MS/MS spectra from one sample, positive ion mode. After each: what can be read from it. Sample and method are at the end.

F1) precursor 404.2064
	69.034 <15> "C4H5O+"
	81.034 <3>
	83.049 <4>
	85.029 <4>
	87.044 <3>
	93.070 <4> "C7H9+"
	105.070 <100> "C8H9+"
	106.073 <8>
	111.044 <5> "C6H7O2+"
	119.049 <18> "C8H7O+"
	121.065 <48> "C8H9O+"
	122.068 <4>
	129.054 <10> "C6H9O3+"
	147.065 <7> "C6H11O4+"
Result: Ion formula C22H30NO6+; adduct and structure open. (p = 1.00). Eluted at 2282 s.

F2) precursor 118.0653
	53.039 <13> "C4H5+"
	56.965 <14>
	58.066 <9>
	59.074 <13>
	65.039 <8> "C5H5+"
	67.055 <3>
	70.066 <4>
	72.045 <34>
	72.081 <8>
	74.097 <5>
	76.933 <4>
	78.997 <3>
	79.018 <3>
	83.994 <4>
	88.076 <4>
	91.055 <100> "C7H7+"
	92.999 <10>
	95.049 <11>
	97.008 <7>
	100.112 <10>
	109.065 <12>
	118.065 <36> "C8H8N+ precursor"
Result: Ion formula C8H8N+; adduct and structure open. (p = 0.94). Eluted at 2294 s.

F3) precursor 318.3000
	55.055 <4> "C4H7+"
	57.034 <4> "C3H5O+"
	57.071 <4> "C4H9+"
	84.960 <5>
	88.076 <8> "C4H10NO+"
	95.086 <5> "C7H11+"
	102.091 <8> "C5H12NO+"
	128.143 <8> "C8H18N+"
	135.117 <4> "C10H15+"
	198.222 <9> "C13H28N+"
	213.984 <4>
	219.174 <5>
	227.880 <6>
	231.995 <18>
	237.909 <7>
	253.075 <8>
	255.875 <8>
	256.263 <56> "C16H34NO+"
	257.266 <11>
	279.091 <13>
	300.290 <6> "C18H38NO2+"
	318.300 <100> "C18H40NO3+ precursor"
Result: Ion formula C18H40NO3+; adduct and structure open. (p = 0.95). Eluted at 2300 s.

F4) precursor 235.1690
	56.965 <5>
	57.071 <19> "C4H9+"
	67.055 <9> "C5H7+"
	79.055 <9> "C6H7+"
	81.070 <7> "C6H9+"
	91.055 <8> "C7H7+"
	93.070 <54> "C7H9+"
	94.073 <4>
	95.086 <7> "C7H11+"
	107.086 <9> "C8H11+"
	109.102 <6> "C8H13+"
	119.049 <5> "C8H7O+"
	119.085 <5> "C9H11+"
	121.065 <13> "C8H9O+"
	121.101 <13> "C9H13+"
	133.101 <6> "C10H13+"
	135.117 <4> "C10H15+"
	173.012 <4>
	179.106 <28> "C11H15O2+"
	195.087 <4>
	213.011 <5>
	235.169 <100> "C15H23O2+ precursor"
Result: Ion C15H23O2+, likely [M+H]+ of C15H22O2; structure open. (p = 1.00). Eluted at 2287 s.
Candidates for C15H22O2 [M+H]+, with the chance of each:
  3,5-Ditert-butyl-4-hydroxybenzaldehyde, CC(C)(C)c1cc(C=O)cc(C(C)(C)C)c1O, p=0.06
  3,5-Di-tert-butylbenzoic acid, CC(C)(C)c1cc(C(=O)O)cc(C(C)(C)C)c1, p=0.05
  other, p=0.89

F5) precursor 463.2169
	69.034 <100> "C4H5O+"
	70.037 <5>
	74.097 <10>
	87.044 <18> "C4H7O2+"
	101.060 <10> "C5H9O2+"
	119.070 <9> "C5H11O3+"
	155.070 <16> "C8H11O3+"
	173.080 <4>
	200.237 <47>
	201.240 <7>
	257.044 <8>
	286.047 <9>
	435.106 <3>
	447.107 <20>
Result: Ion formula C21H35O11+; adduct and structure open. This ion alone may not settle the call. (p = 0.96). Eluted at 2301 s.

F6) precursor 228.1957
	55.055 <23> "C4H7+"
	57.071 <27> "C4H9+"
	67.055 <37> "C5H7+"
	69.070 <31> "C5H9+"
	81.070 <49> "C6H9+"
	83.086 <60> "C6H11+"
	93.070 <19> "C7H9+"
	95.086 <100> "C7H11+"
	97.102 <36> "C7H13+"
	99.081 <54> "C6H11O+"
	100.112 <16>
	105.943 <41>
	107.086 <15> "C8H11+"
	109.101 <66> "C8H13+"
	111.080 <13> "C7H11O+"
	133.101 <20> "C10H13+"
	135.116 <14> "C10H15+"
	163.940 <21>
	164.980 <16>
	175.148 <38> "C13H19+"
	226.198 <32>
	228.196 <17> "C13H26NO2+ precursor"
Result: Ion formula C13H26NO2+; adduct and structure open. (p = 1.00). Eluted at 2299 s.

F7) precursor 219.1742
	55.055 <1> "C4H7+"
	57.070 <2> "C4H9+"
	119.085 <1> "C9H11+"
	121.101 <1> "C9H13+"
	128.951 <1>
	133.101 <1> "C10H13+"
	135.926 <1>
	155.070 <1>
	159.116 <1> "C12H15+"
	161.095 <1> "C11H13O+"
	161.132 <1> "C12H17+"
	173.081 <1>
	176.972 <1>
	177.090 <1>
	203.143 <11> "C14H19O+"
	204.146 <2>
	205.160 <1> "C14H21O+"
	217.106 <1>
	219.174 <100> "C15H23O+ precursor"
Result: Ion formula C15H23O+; adduct and structure open. (p = 1.00). Eluted at 2301 s.
Candidates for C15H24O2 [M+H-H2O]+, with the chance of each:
  3,5-Di-tert-butyl-4-hydroxybenzyl alcohol, CC(C)(C)c1cc(CO)cc(C(C)(C)C)c1O, p=0.29
  2,6-di-tert-butyl-4-methoxyphenol, COc1cc(C(C)(C)C)c(O)c(C(C)(C)C)c1, p=0.05
  other, p=0.66

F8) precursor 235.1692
	57.071 <20> "C4H9+"
	67.055 <10> "C5H7+"
	79.055 <11> "C6H7+"
	81.070 <8> "C6H9+"
	83.086 <4> "C6H11+"
	91.055 <8> "C7H7+"
	93.070 <60> "C7H9+"
	94.073 <4>
	95.086 <6> "C7H11+"
	107.086 <11> "C8H11+"
	109.101 <7> "C8H13+"
	119.049 <6> "C8H7O+"
	119.086 <6> "C9H11+"
	121.065 <11> "C8H9O+"
	121.101 <14> "C9H13+"
	123.044 <7> "C7H7O2+"
	133.101 <7> "C10H13+"
	135.080 <4> "C9H11O+"
	135.117 <5> "C10H15+"
	179.106 <24> "C11H15O2+"
	195.101 <8>
	235.169 <100> "C15H23O2+ precursor"
Result: Ion formula C15H23O2+; adduct and structure open. (p = 1.00). Eluted at 2298 s.

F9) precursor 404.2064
	69.034 <18> "C4H5O+"
	83.050 <4>
	85.029 <3>
	93.070 <4> "C7H9+"
	105.070 <100> "C8H9+"
	106.073 <7>
	111.044 <6> "C6H7O2+"
	119.049 <28> "C8H7O+"
	120.052 <4>
	121.065 <45> "C8H9O+"
	122.068 <3>
	129.054 <9> "C6H9O3+"
	147.065 <8> "C6H11O4+"
Result: Ion formula C22H30NO6+; adduct and structure open. (p = 1.00). Eluted at 2303 s.

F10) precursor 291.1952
	55.055 <53> "C4H7+"
	69.034 <9> "C4H5O+"
	73.065 <31> "C4H9O+"
	81.070 <14> "C6H9+"
	84.960 <7>
	91.055 <16> "C7H7+"
	95.086 <6> "C7H11+"
	98.985 <14>
	101.060 <100> "C5H9O2+"
	102.063 <8>
	107.086 <8> "C8H11+"
	118.086 <9>
	135.080 <8> "C9H11O+"
	139.039 <8> "C7H7O3+"
	143.002 <7>
	161.012 <7>
	219.175 <7> "C15H23O+"
	226.924 <6>
	227.880 <7>
	229.074 <13>
	272.258 <37>
	273.262 <10>
Result: Ion formula C18H27O3+; adduct and structure open. (p = 0.99). Eluted at 2305 s.

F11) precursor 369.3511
	57.071 <14> "C4H9+"
	69.071 <11> "C5H9+"
	71.086 <14> "C5H11+"
	81.070 <30> "C6H9+"
	83.086 <18> "C6H11+"
	93.070 <11> "C7H9+"
	95.086 <30> "C7H11+"
	97.102 <13> "C7H13+"
	105.070 <100> "C8H9+"
	107.086 <15> "C8H11+"
	109.101 <37> "C8H13+"
	116.107 <15>
	121.101 <14> "C9H13+"
	123.117 <27> "C9H15+"
	133.101 <11> "C10H13+"
	135.117 <31> "C10H15+"
	147.117 <44> "C11H15+"
	149.132 <18> "C11H17+"
	161.132 <37> "C12H17+"
	175.148 <19> "C13H19+"
	215.179 <11> "C16H23+"
	369.351 <32> "C27H45+ precursor"
Result: Ion formula C27H45+; adduct and structure open. Class: Steroids and steroid derivatives. (p = 1.00). Eluted at 2304 s.

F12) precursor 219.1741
	57.071 <1> "C4H9+"
	81.070 <1> "C6H9+"
	92.050 <2>
	119.086 <1> "C9H11+"
	128.951 <1>
	133.101 <1> "C10H13+"
	135.926 <1>
	155.070 <1>
	157.017 <1>
	159.116 <1> "C12H15+"
	161.096 <1> "C11H13O+"
	161.132 <1> "C12H17+"
	173.081 <1>
	175.027 <1>
	176.971 <1>
	177.091 <1>
	203.143 <11> "C14H19O+"
	204.146 <1>
	205.159 <1> "C14H21O+"
	219.174 <100> "C15H23O+ precursor"
Result: Ion formula C15H23O+; adduct and structure open. (p = 1.00). Eluted at 2279 s.
Candidates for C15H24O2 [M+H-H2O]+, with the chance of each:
  3,5-Di-tert-butyl-4-hydroxybenzyl alcohol, CC(C)(C)c1cc(CO)cc(C(C)(C)C)c1O, p=0.29
  2,6-di-tert-butyl-4-methoxyphenol, COc1cc(C(C)(C)C)c(O)c(C(C)(C)C)c1, p=0.05
  other, p=0.66

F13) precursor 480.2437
	69.034 <100> "C4H5O+"
	70.037 <4>
	87.044 <15> "C4H7O2+"
	101.060 <9> "C5H9O2+"
	119.070 <7> "C5H11O3+"
	155.070 <32> "C8H11O3+"
	156.073 <3>
	173.081 <8> "C8H13O4+"
	200.237 <17> "C13H30N+"
	201.240 <5>
	205.106 <4>
	303.049 <6>
Result: Ion C21H38NO11+, likely [M+NH4]+ of C21H34O11; structure open. Class: Carboxylic acids and derivatives. (p = 0.97). Eluted at 2299 s.
Candidates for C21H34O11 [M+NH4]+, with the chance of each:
  COC(=O)CC(C)OC(=O)CC(C)OC(=O)CC(C)OC(=O)CC(C)OC(=O)CC(C)O (in silico), p=0.20
  other, p=0.80

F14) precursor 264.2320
	119.049 <5> "C8H7O+"
	123.044 <5>
	219.174 <100> "C15H23O+"
	220.177 <19>
	264.232 <13> "C17H30NO+ precursor"
Result: Ion formula C17H30NO+; adduct and structure open. Class: Benzene and substituted derivatives. (p = 0.92). Eluted at 2305 s.

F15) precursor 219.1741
	57.071 <1> "C4H9+"
	92.050 <1>
	97.991 <1>
	119.085 <1> "C9H11+"
	121.101 <1> "C9H13+"
	128.951 <1>
	133.101 <1> "C10H13+"
	135.926 <1>
	155.070 <1>
	157.017 <1>
	159.116 <1> "C12H15+"
	161.132 <1> "C12H17+"
	173.081 <1>
	175.028 <1>
	176.971 <1>
	177.091 <1>
	186.039 <1>
	195.045 <2>
	203.143 <12> "C14H19O+"
	204.146 <2>
	205.159 <1> "C14H21O+"
	219.174 <100> "C15H23O+ precursor"
Result: Ion formula C15H23O+; adduct and structure open. (p = 1.00). Eluted at 2290 s.
Candidates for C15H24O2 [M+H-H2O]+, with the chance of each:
  3,5-Di-tert-butyl-4-hydroxybenzyl alcohol, CC(C)(C)c1cc(CO)cc(C(C)(C)C)c1O, p=0.29
  2,6-di-tert-butyl-4-methoxyphenol, COc1cc(C(C)(C)C)c(O)c(C(C)(C)C)c1, p=0.05
  other, p=0.66

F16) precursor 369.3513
	57.071 <12> "C4H9+"
	67.055 <10> "C5H7+"
	69.070 <12> "C5H9+"
	71.086 <12> "C5H11+"
	81.070 <25> "C6H9+"
	83.086 <14> "C6H11+"
	93.070 <10> "C7H9+"
	95.086 <31> "C7H11+"
	97.101 <10> "C7H13+"
	105.070 <100> "C8H9+"
	107.086 <10> "C8H11+"
	109.101 <35> "C8H13+"
	116.107 <10>
	121.101 <12> "C9H13+"
	123.117 <18> "C9H15+"
	133.101 <11> "C10H13+"
	135.117 <26> "C10H15+"
	147.117 <39> "C11H15+"
	149.132 <17> "C11H17+"
	161.132 <33> "C12H17+"
	175.147 <13> "C13H19+"
	369.350 <24> "C27H45+ precursor"
Result: Ion formula C27H45+; adduct and structure open. (p = 1.00). Eluted at 2282 s.

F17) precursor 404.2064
	69.034 <15> "C4H5O+"
	81.034 <3>
	83.049 <4> "C5H7O+"
	87.044 <3>
	93.070 <4> "C7H9+"
	105.070 <100> "C8H9+"
	106.073 <8>
	111.044 <5> "C6H7O2+"
	119.049 <24> "C8H7O+"
	121.065 <49> "C8H9O+"
	122.068 <4>
	129.055 <10> "C6H9O3+"
	147.065 <7> "C6H11O4+"
Result: Ion formula C22H30NO6+; adduct and structure open. (p = 1.00). Eluted at 2292 s.

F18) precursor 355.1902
	73.047 <8>
	81.070 <7> "C6H9+"
	84.960 <11>
	93.070 <10> "C7H9+"
	95.086 <8> "C7H11+"
	99.080 <7> "C6H11O+"
	105.070 <36> "C8H9+"
	107.085 <11> "C8H11+"
	109.101 <7> "C8H13+"
	119.049 <32> "C8H7O+"
	121.064 <6> "C8H9O+"
	133.064 <6> "C9H9O+"
	157.064 <71> "C11H9O+"
	158.068 <9>
	159.080 <18> "C11H11O+"
	199.075 <6> "C13H11O2+"
	219.174 <24> "C15H23O+"
	249.917 <16>
	253.158 <100> "C18H21O+"
	254.161 <24>
	267.928 <20>
	308.898 <10>
Result: Ion C22H27O4+, likely [M+H]+ of C22H26O4; structure open. Class: Steroids and steroid derivatives. (p = 0.92). Eluted at 2300 s.
Candidates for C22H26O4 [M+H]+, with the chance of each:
  CC(=O)Oc1ccc2c(c1)CCC1C2=CCC2(C)C(OC(C)=O)CCC12, p=0.21
  other, p=0.79

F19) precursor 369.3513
	57.071 <15> "C4H9+"
	69.070 <11> "C5H9+"
	71.086 <11> "C5H11+"
	81.070 <32> "C6H9+"
	83.086 <19> "C6H11+"
	93.070 <11> "C7H9+"
	95.086 <44> "C7H11+"
	97.101 <12> "C7H13+"
	105.070 <100> "C8H9+"
	109.101 <38> "C8H13+"
	116.107 <12>
	119.085 <11> "C9H11+"
	121.101 <15> "C9H13+"
	123.117 <21> "C9H15+"
	135.117 <32> "C10H15+"
	147.117 <60> "C11H15+"
	149.132 <22> "C11H17+"
	161.132 <42> "C12H17+"
	175.147 <17> "C13H19+"
	203.180 <12> "C15H23+"
	215.179 <11> "C16H23+"
	369.350 <28> "C27H45+ precursor"
Result: Ion formula C27H45+; adduct and structure open. Class: Steroids and steroid derivatives. (p = 1.00). Eluted at 2293 s.

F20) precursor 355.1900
	81.070 <17> "C6H9+"
	84.960 <13>
	89.060 <6>
	91.058 <8>
	93.070 <13> "C7H9+"
	95.086 <8> "C7H11+"
	105.070 <30> "C8H9+"
	107.086 <15> "C8H11+"
	119.049 <18> "C8H7O+"
	121.101 <8> "C9H13+"
	133.065 <7> "C9H9O+"
	157.064 <70> "C11H9O+"
	159.080 <19> "C11H11O+"
	199.075 <8> "C13H11O2+"
	219.174 <21> "C15H23O+"
	249.918 <13>
	253.158 <100> "C18H21O+"
	254.161 <19>
	258.862 <5>
	261.028 <6>
	267.928 <22>
	308.898 <7>
Result: Ion C22H27O4+, likely [M+H]+ of C22H26O4; structure open. Class: Steroids and steroid derivatives. (p = 0.92). Eluted at 2287 s.
Candidates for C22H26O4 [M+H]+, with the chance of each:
  CC(=O)Oc1ccc2c(c1)CCC1C2=CCC2(C)C(OC(C)=O)CCC12, p=0.21
  other, p=0.79

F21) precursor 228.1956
	55.055 <23> "C4H7+"
	67.055 <37> "C5H7+"
	69.070 <29> "C5H9+"
	81.070 <47> "C6H9+"
	83.086 <60> "C6H11+"
	93.070 <17> "C7H9+"
	95.086 <100> "C7H11+"
	97.065 <15> "C6H9O+"
	97.102 <31> "C7H13+"
	99.081 <34> "C6H11O+"
	100.112 <32>
	101.116 <28>
	105.943 <23>
	107.086 <17> "C8H11+"
	109.101 <76> "C8H13+"
	111.081 <14> "C7H11O+"
	119.085 <18> "C9H11+"
	133.101 <17> "C10H13+"
	163.940 <15>
	175.148 <53> "C13H19+"
	226.199 <83>
	228.196 <17> "C13H26NO2+ precursor"
Result: Ion formula C13H26NO2+; adduct and structure open. (p = 1.00). Eluted at 2288 s.

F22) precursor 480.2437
	69.034 <100> "C4H5O+"
	70.037 <4>
	87.044 <16> "C4H7O2+"
	101.060 <8> "C5H9O2+"
	119.070 <6> "C5H11O3+"
	155.070 <25> "C8H11O3+"
	173.080 <8> "C8H13O4+"
	200.237 <12> "C13H30N+"
	205.106 <4>
	303.049 <10>
Result: Ion C21H38NO11+, likely [M+NH4]+ of C21H34O11; structure open. Class: Carboxylic acids and derivatives. (p = 0.97). Eluted at 2310 s.
Candidates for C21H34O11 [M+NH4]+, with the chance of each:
  COC(=O)CC(C)OC(=O)CC(C)OC(=O)CC(C)OC(=O)CC(C)OC(=O)CC(C)O (in silico), p=0.20
  other, p=0.80

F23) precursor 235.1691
	56.965 <4>
	57.071 <20> "C4H9+"
	81.071 <5> "C6H9+"
	83.086 <4> "C6H11+"
	93.070 <8> "C7H9+"
	95.086 <6> "C7H11+"
	107.086 <4> "C8H11+"
	109.101 <3> "C8H13+"
	110.975 <6>
	119.049 <6> "C8H7O+"
	121.065 <14> "C8H9O+"
	121.101 <6> "C9H13+"
	128.986 <5>
	133.101 <3> "C10H13+"
	135.117 <3> "C10H15+"
	173.012 <4>
	179.106 <23> "C11H15O2+"
	189.043 <3>
	195.087 <3>
	213.012 <5>
	217.195 <4>
	235.169 <100> "C15H23O2+ precursor"
Result: Ion formula C15H23O2+; adduct and structure open. (p = 0.99). Eluted at 2308 s.

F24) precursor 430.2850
	212.118 <67> "C13H14N3+"
	213.121 <10>
	219.174 <100> "C15H23O+"
	220.177 <16>
	430.284 <5> "C28H36N3O+ precursor"
Result: Ion formula probably C28H36N3O+. (p = 0.63). Eluted at 2297 s.
Candidates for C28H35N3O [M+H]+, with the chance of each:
  CC(C)(C)c1cc(CNC(=Nc2ccccc2)Nc2ccccc2)cc(C(C)(C)C)c1O (in silico), p=0.13
  other, p=0.87

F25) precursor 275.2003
	57.071 <19> "C4H9+"
	81.070 <25> "C6H9+"
	83.086 <17> "C6H11+"
	88.076 <14>
	91.055 <22> "C7H7+"
	93.070 <17> "C7H9+"
	95.086 <18> "C7H11+"
	105.070 <55> "C8H9+"
	106.087 <17>
	119.086 <34> "C9H11+"
	121.065 <31> "C8H9O+"
	131.085 <15> "C10H11+"
	133.101 <72> "C10H13+"
	145.101 <22> "C11H13+"
	147.117 <41> "C11H15+"
	162.044 <36>
	171.048 <16>
	210.950 <15>
	219.042 <16>
	235.169 <49> "C15H23O2+"
	256.263 <24>
	275.200 <100> "C18H27O2+ precursor"
Result: Ion formula C18H27O2+; adduct and structure open. (p = 1.00). Eluted at 2297 s.

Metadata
Source: Nelumbo nucifera
Instrument: Q Exactive
Study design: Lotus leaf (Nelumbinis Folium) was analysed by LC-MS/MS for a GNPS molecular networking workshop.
Material: leaf
Method: Q Exactive
Project: Workshop molecular network
Tags: Lotus leaf (Nelumbinis Folium), GNPS
Accession: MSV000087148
